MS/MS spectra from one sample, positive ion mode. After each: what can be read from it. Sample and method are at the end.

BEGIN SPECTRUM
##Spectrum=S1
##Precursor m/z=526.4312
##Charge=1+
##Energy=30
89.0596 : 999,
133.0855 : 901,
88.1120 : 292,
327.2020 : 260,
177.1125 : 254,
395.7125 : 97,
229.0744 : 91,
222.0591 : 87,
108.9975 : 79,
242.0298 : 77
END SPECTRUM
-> The ion is C27H60NO8+. tR 1190 s.

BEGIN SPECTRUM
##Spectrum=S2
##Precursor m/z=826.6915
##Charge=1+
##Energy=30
561.4858 : 999 C36H65O4+,
507.4408 : 853 C32H59O4+,
95.0853 : 534 C7H11+,
121.1009 : 485 C9H13+,
135.1168 : 331 C10H15+,
541.4257 : 307 C35H57O4+,
569.4553 : 293 C37H61O4+,
109.1010 : 276 C8H13+,
131.0849 : 252 C10H11+,
107.0855 : 244 C8H11+
END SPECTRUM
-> Ion C52H92NO6+, likely [M+NH4]+ of C52H88O6; structure open. tR 1192 s.

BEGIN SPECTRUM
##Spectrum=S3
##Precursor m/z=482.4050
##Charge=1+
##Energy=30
133.0859 : 999,
89.0596 : 872,
283.1752 : 569 C12H27O7+,
177.1123 : 299,
88.1120 : 202
END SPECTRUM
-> The ion is C25H56NO7+. Class: Organooxygen compounds. tR 1184 s.

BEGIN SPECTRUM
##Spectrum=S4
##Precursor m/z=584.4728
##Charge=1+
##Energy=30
89.0595 : 999 C4H9O2+,
133.0856 : 848 C6H13O3+,
88.1123 : 264,
177.1124 : 220 C8H17O4+,
371.2280 : 211 C16H35O9+,
102.1277 : 145,
299.3457 : 137,
227.9867 : 134
END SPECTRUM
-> The ion is C30H66NO9+. tR 1189 s.

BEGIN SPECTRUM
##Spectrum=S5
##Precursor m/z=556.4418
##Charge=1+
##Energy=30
133.0856 : 999 C6H13O3+,
89.0596 : 905 C4H9O2+,
88.1120 : 376,
102.1279 : 271,
177.1129 : 218,
123.0800 : 213 C8H11O+,
298.1251 : 197,
280.9273 : 166,
371.2242 : 162,
457.5598 : 147
END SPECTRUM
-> The ion is C28H62NO9+. tR 1187 s.

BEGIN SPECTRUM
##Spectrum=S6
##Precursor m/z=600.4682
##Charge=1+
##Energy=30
133.0860 : 999 C6H13O3+,
89.0595 : 923 C4H9O2+,
88.1119 : 372,
177.1122 : 309 C8H17O4+,
102.1279 : 197,
80.0523 : 167
END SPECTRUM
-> The ion is C30H66NO10+. Class: Organooxygen compounds. tR 1190 s.

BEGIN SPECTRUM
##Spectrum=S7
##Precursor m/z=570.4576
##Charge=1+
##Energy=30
133.0855 : 999 C6H13O3+,
89.0596 : 767 C4H9O2+,
177.1122 : 380 C8H17O4+,
88.1120 : 267,
371.2283 : 220,
530.4307 : 77,
228.9865 : 76
END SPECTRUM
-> The ion is C29H64NO9+. tR 1193 s.

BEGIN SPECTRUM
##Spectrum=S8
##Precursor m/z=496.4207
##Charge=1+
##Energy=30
89.0595 : 999,
133.0861 : 858,
283.1746 : 469 C12H27O7+,
88.1118 : 268,
177.1125 : 266,
465.5538 : 263,
102.1271 : 240,
168.1400 : 225,
89.0120 : 211
END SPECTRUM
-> The ion is C26H58NO7+. tR 1188 s.

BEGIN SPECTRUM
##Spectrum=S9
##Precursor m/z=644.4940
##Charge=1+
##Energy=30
89.0594 : 999 C4H9O2+,
133.0859 : 844 C6H13O3+,
177.1125 : 258 C8H17O4+,
88.1122 : 230,
182.0952 : 229 C13H12N+,
88.9258 : 212,
126.1301 : 190
END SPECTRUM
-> The ion is C32H70NO11+. Class: Organooxygen compounds. tR 1189 s.

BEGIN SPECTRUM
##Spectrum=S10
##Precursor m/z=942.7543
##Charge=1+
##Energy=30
623.5029 : 999 C41H67O4+,
131.0853 : 426 C10H11+,
119.0853 : 411 C9H11+,
201.1640 : 357 C15H21+,
105.0694 : 351 C8H9+,
121.1011 : 351 C9H13+,
133.1011 : 348 C10H13+,
117.0697 : 310 C9H9+,
145.1010 : 287 C11H13+,
161.1324 : 270 C12H17+
END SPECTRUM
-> The ion is C61H100NO6+. tR 1194 s.

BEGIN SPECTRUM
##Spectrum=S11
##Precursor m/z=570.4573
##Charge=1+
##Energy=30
133.0854 : 999 C6H13O3+,
89.0596 : 921 C4H9O2+,
177.1129 : 318,
88.1122 : 311,
371.2270 : 185 C16H35O9+,
556.7933 : 106,
163.1670 : 99,
383.9974 : 98,
179.8507 : 89,
75.0764 : 84
END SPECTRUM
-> The ion is C29H64NO9+. tR 1187 s.

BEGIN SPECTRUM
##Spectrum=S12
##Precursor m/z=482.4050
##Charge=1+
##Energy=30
133.0856 : 999,
89.0594 : 979,
283.1753 : 449 C12H27O7+,
177.1120 : 234,
88.1119 : 229,
332.3317 : 114,
239.1534 : 114,
102.1273 : 108,
51.9665 : 106,
87.9100 : 101
END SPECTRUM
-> The ion is C25H56NO7+. tR 1190 s.

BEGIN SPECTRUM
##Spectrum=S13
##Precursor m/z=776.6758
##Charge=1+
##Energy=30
533.4573 : 999,
519.4406 : 538 C33H59O4+,
505.4237 : 350 C32H57O4+,
95.0853 : 313 C7H11+,
121.1008 : 248 C9H13+,
83.0855 : 248 C6H11+,
135.1172 : 237 C10H15+,
109.1010 : 219 C8H13+,
491.4100 : 185 C31H55O4+,
517.4271 : 180
END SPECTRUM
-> triacylglycerol; TG 45:3; C48H86O6; [M+NH4]+. tR 1189 s.

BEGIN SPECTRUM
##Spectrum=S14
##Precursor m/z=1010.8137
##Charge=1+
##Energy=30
603.5347 : 999 C39H71O4+,
310.3095 : 302 C20H40NO+,
604.5373 : 112,
589.5215 : 108,
109.1015 : 72 C8H13+,
617.5496 : 70 C40H73O4+,
263.2370 : 50 C18H31O+,
123.1168 : 44 C9H15+,
296.2949 : 42 C19H38NO+,
121.1018 : 36
END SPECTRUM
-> Ion C59H113NO9P+, likely [M+H]+ of C59H112NO9P; structure open. tR 1194 s.
Possible structures for C59H112NO9P [M+H]+ (probability): CCCCCCCCC=CCCCCCCCC(=O)OCC(COP(=O)(O)OCCNC(=O)CCCCCCCCCCCCCCCCC)OC(=O)CCCCCCCC=CCCCCCCCC: 0.44; none of these: 0.56

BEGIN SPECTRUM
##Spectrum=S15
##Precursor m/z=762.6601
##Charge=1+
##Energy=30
505.4246 : 999 C32H57O4+,
519.4404 : 958 C33H59O4+,
297.2421 : 628 C18H33O3+,
121.1009 : 479 C9H13+,
135.1166 : 404 C10H15+,
533.4564 : 395 C34H61O4+,
547.4715 : 394 C35H63O4+,
325.2735 : 331 C20H37O3+,
109.1009 : 299 C8H13+,
95.0853 : 297 C7H11+
END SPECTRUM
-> The ion is C47H88NO6+. Class: Glycerolipids. tR 1191 s.

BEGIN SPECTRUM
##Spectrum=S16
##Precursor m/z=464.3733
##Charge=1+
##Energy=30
74.0962 : 999 C4H12N+,
88.1120 : 300 C5H14N+,
335.9297 : 104,
102.1276 : 97 C6H16N+,
207.1158 : 85 C16H15+
END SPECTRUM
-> The ion is C28H50NO4+. tR 1191 s.

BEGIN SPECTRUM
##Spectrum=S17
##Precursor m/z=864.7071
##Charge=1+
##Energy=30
545.4567 : 999 C35H61O4+,
95.0853 : 603 C7H11+,
109.1008 : 481 C8H13+,
121.1013 : 434 C9H13+,
131.0854 : 431 C10H11+,
201.1643 : 416 C15H21+,
107.0857 : 400 C8H11+,
119.0855 : 373 C9H11+,
93.0698 : 351 C7H9+,
145.1014 : 313 C11H13+
END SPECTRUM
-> The ion is C55H94NO6+. tR 1186 s.

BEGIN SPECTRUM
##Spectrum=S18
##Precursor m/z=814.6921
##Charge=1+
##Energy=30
571.4730 : 999,
95.0855 : 887 C7H11+,
519.4405 : 849 C33H59O4+,
121.1015 : 577 C9H13+,
135.1170 : 568 C10H15+,
543.4427 : 515,
93.0699 : 511 C7H9+,
109.1015 : 509 C8H13+,
547.4722 : 495 C35H63O4+,
517.4288 : 391
END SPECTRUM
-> triacylglycerol; TG 48:5; C51H88O6; [M+NH4]+. tR 1185 s.

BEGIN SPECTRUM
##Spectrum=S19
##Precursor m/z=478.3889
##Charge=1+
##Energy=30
88.1119 : 999 C5H14N+,
102.1275 : 14,
59.0603 : 11
END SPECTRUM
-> The ion is C29H52NO4+. tR 1188 s.

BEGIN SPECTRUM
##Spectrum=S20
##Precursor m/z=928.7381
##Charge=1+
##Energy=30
131.0859 : 999 C10H11+,
119.0856 : 917 C9H11+,
325.2747 : 877,
609.4861 : 671 C40H65O4+,
201.1643 : 619 C15H21+,
117.0697 : 608 C9H9+,
145.1013 : 557 C11H13+,
109.1010 : 554 C8H13+,
133.1012 : 481 C10H13+,
105.0700 : 451 C8H9+
END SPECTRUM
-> The ion is C60H98NO6+. Class: Glycerolipids. tR 1190 s.

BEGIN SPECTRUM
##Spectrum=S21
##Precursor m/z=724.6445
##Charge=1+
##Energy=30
439.3762 : 999 C27H51O4+,
95.0855 : 997 C7H11+,
465.3923 : 730 C29H53O4+,
577.5187 : 628 C37H69O4+,
437.3681 : 442,
493.4255 : 435 C31H57O4+,
467.4102 : 391,
83.0854 : 383 C6H11+,
81.0696 : 380 C6H9+,
481.4243 : 366 C30H57O4+
END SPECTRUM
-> The ion is C44H86NO6+. Class: Glycerolipids. tR 1183 s.

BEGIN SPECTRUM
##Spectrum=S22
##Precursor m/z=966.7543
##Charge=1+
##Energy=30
105.0699 : 999 C8H9+,
203.1802 : 738,
133.1009 : 679 C10H13+,
119.0858 : 580 C9H11+,
145.1020 : 493,
647.5038 : 483 C43H67O4+,
361.2721 : 468 C23H37O3+,
121.1009 : 390 C9H13+,
201.1644 : 380 C15H21+,
107.0860 : 352 C8H11+
END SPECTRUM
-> The ion is C63H100NO6+. tR 1193 s.

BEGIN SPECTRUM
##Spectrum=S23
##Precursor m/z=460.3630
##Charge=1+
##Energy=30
159.0656 : 999 C7H11O4+,
88.1120 : 598,
383.3156 : 558 C23H43O4+ (loss of C2H7NO2),
119.0854 : 476 C9H11+,
102.1276 : 330,
74.0965 : 215,
59.0603 : 205,
57.9967 : 162,
201.1494 : 162,
363.9428 : 160
END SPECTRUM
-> The ion is C25H50NO6+. tR 1190 s.

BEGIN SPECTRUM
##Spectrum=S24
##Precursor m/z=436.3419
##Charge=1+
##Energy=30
149.0230 : 999 C8H5O3+,
167.0342 : 264 C8H7O4+,
71.0853 : 97 C5H11+,
59.0606 : 68,
57.0700 : 68 C4H9+,
268.2740 : 63
END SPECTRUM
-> Ion C26H46NO4+, likely [M+NH4]+ of C26H42O4; structure open. tR 1194 s.

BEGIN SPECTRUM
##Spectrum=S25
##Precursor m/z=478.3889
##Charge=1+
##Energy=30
88.1120 : 999 C5H14N+,
89.1154 : 12,
102.1273 : 11
END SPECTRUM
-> The ion is C29H52NO4+. tR 1194 s.

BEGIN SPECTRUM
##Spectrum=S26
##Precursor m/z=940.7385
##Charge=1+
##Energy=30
105.0699 : 999 C8H9+,
117.0703 : 942 C9H9+,
131.0853 : 868 C10H11+,
621.4903 : 818 C44H63NO+•,
121.1012 : 801 C9H13+,
119.0855 : 784 C9H11+,
201.1656 : 776,
109.1009 : 707 C8H13+,
135.1171 : 555 C10H15+,
133.1013 : 525 C10H13+
END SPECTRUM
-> The ion is C61H98NO6+. tR 1186 s.

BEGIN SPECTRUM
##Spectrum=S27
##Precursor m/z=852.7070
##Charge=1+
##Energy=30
533.4579 : 999 C37H59NO+•,
95.0853 : 851 C7H11+,
559.4694 : 773,
109.1010 : 688 C8H13+,
121.1010 : 625 C9H13+,
135.1163 : 589 C10H15+,
557.4585 : 514,
119.0855 : 495 C9H11+,
93.0696 : 492 C7H9+,
161.1328 : 441 C12H17+
END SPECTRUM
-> The ion is C54H94NO6+. tR 1188 s.

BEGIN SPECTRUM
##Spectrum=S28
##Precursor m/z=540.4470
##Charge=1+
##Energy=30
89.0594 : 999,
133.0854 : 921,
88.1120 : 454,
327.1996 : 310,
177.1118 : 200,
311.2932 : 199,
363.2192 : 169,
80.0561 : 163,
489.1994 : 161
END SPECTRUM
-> The ion is C28H62NO8+. tR 1193 s.

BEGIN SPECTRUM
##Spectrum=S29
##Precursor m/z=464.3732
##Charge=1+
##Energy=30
74.0963 : 999 C4H12N+,
88.1120 : 271 C5H14N+,
102.1279 : 169 C6H16N+,
317.9061 : 102,
452.2719 : 96,
234.9606 : 84
END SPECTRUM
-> The ion is C28H50NO4+. tR 1185 s.

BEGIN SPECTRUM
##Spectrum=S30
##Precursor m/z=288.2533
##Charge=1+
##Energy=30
106.0860 : 999 C4H12NO2+,
88.0754 : 469 C4H10NO+,
227.2012 : 212,
288.2553 : 182 C16H34NO3+ (precursor)
END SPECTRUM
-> [M+H]+ of C16H33NO3: Lauryl diethanolamide, CCCCCCCCCCCC(=O)N(CCO)CCO, or an isomer much like it. tR 1193 s.
Possible structures for C16H33NO3 [M+H]+ (probability): Lauryl diethanolamide, CCCCCCCCCCCC(=O)N(CCO)CCO: 0.16; none of these: 0.84

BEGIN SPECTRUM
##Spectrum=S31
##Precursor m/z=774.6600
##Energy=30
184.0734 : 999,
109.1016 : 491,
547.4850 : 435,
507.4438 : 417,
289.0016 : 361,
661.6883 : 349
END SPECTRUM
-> No confident match or formula. tR 1184 s.

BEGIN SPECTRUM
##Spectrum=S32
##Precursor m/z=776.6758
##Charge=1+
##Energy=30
479.4101 : 999,
123.1166 : 682 C9H15+,
477.3970 : 610,
601.5216 : 554,
533.4563 : 540 C34H61O4+,
95.0854 : 475 C7H11+,
545.4553 : 434 C35H61O4+,
109.1014 : 319 C8H13+,
135.1170 : 272 C10H15+,
505.4309 : 226
END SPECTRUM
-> Level 3: TG 45:3 | C48H86O6 | [M+NH4]+. tR 1183 s.

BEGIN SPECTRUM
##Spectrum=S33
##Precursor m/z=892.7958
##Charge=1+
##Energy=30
577.5192 : 999 C37H69O4+,
589.5203 : 769,
95.0857 : 694 C7H11+,
587.5093 : 649,
615.5320 : 554,
575.5050 : 552,
561.4893 : 536,
109.1009 : 465 C8H13+,
121.1010 : 348 C9H13+,
601.5200 : 346
END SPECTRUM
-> The ion is C55H106NO7+. tR 1184 s.

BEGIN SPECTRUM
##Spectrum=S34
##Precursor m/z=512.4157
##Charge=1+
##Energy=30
89.0597 : 999 C4H9O2+,
133.0857 : 878 C6H13O3+,
88.1120 : 456,
177.1130 : 241,
327.2033 : 239,
102.1271 : 208,
62.0256 : 148
END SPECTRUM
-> The ion is C26H58NO8+. tR 1190 s.

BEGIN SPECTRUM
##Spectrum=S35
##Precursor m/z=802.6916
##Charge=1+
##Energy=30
559.4773 : 999,
95.0853 : 706 C7H11+,
109.1011 : 624 C8H13+,
507.4413 : 600 C32H59O4+,
121.1013 : 526 C9H13+,
531.4409 : 509 C34H59O4+,
505.4277 : 408,
123.1172 : 328 C9H15+,
184.0729 : 324,
519.4406 : 323 C33H59O4+
END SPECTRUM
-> Level 3: TG 47:4 | C50H88O6 | [M+NH4]+. tR 1193 s.

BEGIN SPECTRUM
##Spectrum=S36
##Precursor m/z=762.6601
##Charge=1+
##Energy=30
102.1275 : 999,
589.5204 : 118,
465.3955 : 118,
521.4551 : 100 C33H61O4+,
479.4088 : 95 C30H55O4+,
123.1168 : 92 C9H15+,
95.0853 : 87 C7H11+,
477.3977 : 76,
505.4259 : 74,
533.4583 : 71
END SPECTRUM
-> The ion is C47H88NO6+. tR 1194 s.

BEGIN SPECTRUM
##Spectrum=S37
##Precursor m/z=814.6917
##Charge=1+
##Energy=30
95.0853 : 999 C7H11+,
521.4547 : 958 C33H61O4+,
121.1009 : 788 C9H13+,
135.1163 : 684 C10H15+,
109.1014 : 641 C8H13+,
495.4403 : 638 C31H59O4+,
93.0699 : 520 C7H9+,
107.0855 : 518 C8H11+,
123.1172 : 498 C9H15+,
519.4409 : 492 C33H59O4+
END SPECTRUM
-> Lipid: TG 48:5 (C51H88O6, [M+NH4]+). tR 1191 s.

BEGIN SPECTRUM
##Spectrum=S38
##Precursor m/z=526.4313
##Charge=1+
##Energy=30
133.0858 : 999,
89.0595 : 884,
327.2016 : 301 C14H31O8+,
177.1121 : 294,
88.1115 : 147,
453.4661 : 87,
88.9999 : 71
END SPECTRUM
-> Ion C27H60NO8+, likely [M+NH4]+ of C27H56O8; structure open. tR 1184 s.
Possible structures for C27H56O8 [M+NH4]+ (probability): CCCCCCCCCCCCCOCCOCCOCCOCCOCCOCCOCCO: 0.19; CCCCCCCCCCCC(C)OCCOCCOCCOCCOCCOCCOCCO (in silico): 0.10; none of these: 0.71

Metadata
Species: Caenorhabditis elegans
MS platform: Thermo Orbitrap ID-X Tribrid
Material: whole worms (day 1 adults)
Time: day 1 adult
Genotype: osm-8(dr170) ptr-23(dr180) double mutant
Method: positive mode lipidomics, C18
Medium: NGM plates with OP50, 51 mM NaCl
Run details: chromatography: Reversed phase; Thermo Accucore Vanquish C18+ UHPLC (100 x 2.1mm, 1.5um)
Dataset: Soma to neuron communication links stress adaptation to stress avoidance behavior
